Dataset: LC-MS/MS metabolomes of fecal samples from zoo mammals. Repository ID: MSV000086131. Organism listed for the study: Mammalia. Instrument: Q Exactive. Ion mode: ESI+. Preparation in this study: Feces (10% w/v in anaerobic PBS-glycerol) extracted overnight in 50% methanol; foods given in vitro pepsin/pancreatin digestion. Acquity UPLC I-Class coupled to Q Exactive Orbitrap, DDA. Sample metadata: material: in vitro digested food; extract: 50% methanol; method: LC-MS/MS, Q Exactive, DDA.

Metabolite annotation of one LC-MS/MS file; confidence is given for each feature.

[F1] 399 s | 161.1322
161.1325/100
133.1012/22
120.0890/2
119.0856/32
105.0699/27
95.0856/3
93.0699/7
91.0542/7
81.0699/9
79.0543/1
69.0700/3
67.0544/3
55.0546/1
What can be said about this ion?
The ion is C12H17+.
Fragment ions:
55.0546 = C4H7+
67.0544 = C5H7+ (loss of C7H10)
69.0700 = C5H9+ (loss of C7H8)
79.0543 = C6H7+ (loss of C6H10)
81.0699 = C6H9+ (loss of C6H8)
91.0542 = C7H7+ (loss of C5H10)
93.0699 = C7H9+ (loss of C5H8)
95.0856 = C7H11+ (loss of C5H6)
105.0699 = C8H9+ (loss of C4H8)
119.0856 = C9H11+ (loss of C3H6)
133.1012 = C10H13+ (loss of C2H4)
161.1325 = precursor

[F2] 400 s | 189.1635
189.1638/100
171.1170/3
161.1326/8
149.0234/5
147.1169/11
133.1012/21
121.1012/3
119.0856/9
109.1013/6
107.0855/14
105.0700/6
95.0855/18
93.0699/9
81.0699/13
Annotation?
The ion is C14H21+.
Fragment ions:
81.0699 = C6H9+
93.0699 = C7H9+ (loss of C7H12)
95.0855 = C7H11+ (loss of C7H10)
105.0700 = C8H9+ (loss of C6H12)
107.0855 = C8H11+ (loss of C6H10)
109.1013 = C8H13+ (loss of C6H8)
119.0856 = C9H11+ (loss of C5H10)
121.1012 = C9H13+ (loss of C5H8)
133.1012 = C10H13+ (loss of C4H8)
147.1169 = C11H15+ (loss of C3H6)
161.1326 = C12H17+ (loss of C2H4)
189.1638 = precursor

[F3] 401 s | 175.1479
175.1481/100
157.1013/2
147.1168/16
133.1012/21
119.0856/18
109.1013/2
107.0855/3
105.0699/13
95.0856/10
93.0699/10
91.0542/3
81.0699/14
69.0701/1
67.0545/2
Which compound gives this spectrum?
The ion is C13H19+.
Fragment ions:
67.0545 = C5H7+
69.0701 = C5H9+
81.0699 = C6H9+ (loss of C7H10)
91.0542 = C7H7+ (loss of C6H12)
93.0699 = C7H9+ (loss of C6H10)
95.0856 = C7H11+ (loss of C6H8)
105.0699 = C8H9+ (loss of C5H10)
107.0855 = C8H11+ (loss of C5H8)
109.1013 = C8H13+ (loss of C5H6)
119.0856 = C9H11+ (loss of C4H8)
133.1012 = C10H13+ (loss of C3H6)
147.1168 = C11H15+ (loss of C2H4)
175.1481 = precursor

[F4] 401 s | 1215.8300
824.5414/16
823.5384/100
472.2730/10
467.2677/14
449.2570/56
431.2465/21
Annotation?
Unassigned.

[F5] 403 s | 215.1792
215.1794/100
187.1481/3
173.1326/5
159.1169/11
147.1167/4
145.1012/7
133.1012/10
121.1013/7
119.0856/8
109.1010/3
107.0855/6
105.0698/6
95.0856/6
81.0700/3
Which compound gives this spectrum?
The ion is C16H23+.
Fragment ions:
81.0700 = C6H9+
95.0856 = C7H11+
105.0698 = C8H9+
107.0855 = C8H11+
109.1010 = C8H13+
119.0856 = C9H11+ (loss of C7H12)
121.1013 = C9H13+ (loss of C7H10)
133.1012 = C10H13+ (loss of C6H10)
145.1012 = C11H13+ (loss of C5H10)
147.1167 = C11H15+ (loss of C5H8)
159.1169 = C12H15+ (loss of C4H8)
173.1326 = C13H17+ (loss of C3H6)
187.1481 = C14H19+ (loss of C2H4)
215.1794 = precursor

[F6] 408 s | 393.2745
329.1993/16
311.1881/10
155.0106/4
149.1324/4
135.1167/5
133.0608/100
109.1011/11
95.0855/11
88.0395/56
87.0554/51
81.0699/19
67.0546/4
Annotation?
C22H37N2O4+; most likely C22H36N2O4 as [M+H]+. No structure assigned. Likely class: Carboxylic acids and derivatives.
Fragment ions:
67.0546 = C5H7+
81.0699 = C6H9+
87.0554 = C3H7N2O+
88.0395 = C3H6NO2+
95.0855 = C7H11+
109.1011 = C8H13+
133.0608 = C4H9N2O3+
135.1167 = C10H15+
149.1324 = C11H17+
311.1881 = C20H25NO2+•
329.1993 = C20H27NO3+•

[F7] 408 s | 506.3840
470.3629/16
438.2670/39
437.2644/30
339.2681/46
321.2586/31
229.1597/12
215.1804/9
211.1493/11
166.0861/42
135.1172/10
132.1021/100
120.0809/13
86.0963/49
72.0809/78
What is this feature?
The ion is C30H52NO5+. Likely class: Steroids and steroid derivatives.
Fragment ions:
72.0809 = C4H10N+
86.0963 = C5H12N+
120.0809 = C8H10N+
132.1021 = C6H14NO2+
135.1172 = C10H15+
166.0861 = C9H12NO2+
215.1804 = C16H23+
229.1597 = C16H21O+
470.3629 = C30H48NO3+ (loss of 2 H2O)
Structure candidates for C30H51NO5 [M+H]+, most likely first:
leucinodeoxycholic acid, CC(C)CC(NC(=O)CCC(C)C1CCC2C3CCC4CC(O)CCC4(C)C3CC(O)C12C)C(=O)O (0.14)
CC(C)CC(NC(=O)CCC(C)C1CCC2C3CC(O)C4CC(O)CCC4(C)C3CCC12C)C(=O)O (in silico) (0.05)
COC(=O)C(NC(=O)CCC(C)C1CCC2C3C(O)CC4CC(O)CCC4(C)C3CCC12C)C(C)C (0.04)
Ile-CDCA, CCC(C)C(NC(=O)CCC(C)C1CCC2C3C(O)CC4CC(O)CCC4(C)C3CCC12C)C(=O)O (0.04)
none of these (0.73)

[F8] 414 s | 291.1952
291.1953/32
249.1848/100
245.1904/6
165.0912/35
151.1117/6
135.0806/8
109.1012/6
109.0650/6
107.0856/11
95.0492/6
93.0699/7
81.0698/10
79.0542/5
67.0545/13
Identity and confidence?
The ion is C18H27O3+.
Fragment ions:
67.0545 = C5H7+
79.0542 = C6H7+
81.0698 = C6H9+
93.0699 = C7H9+
95.0492 = C6H7O+
107.0856 = C8H11+
109.0650 = C7H9O+
109.1012 = C8H13+
135.0806 = C9H11O+
151.1117 = C10H15O+
165.0912 = C10H13O2+
245.1904 = C17H25O+ (loss of CH2O2)
249.1848 = C16H25O2+ (loss of C2H2O)
291.1953 = precursor
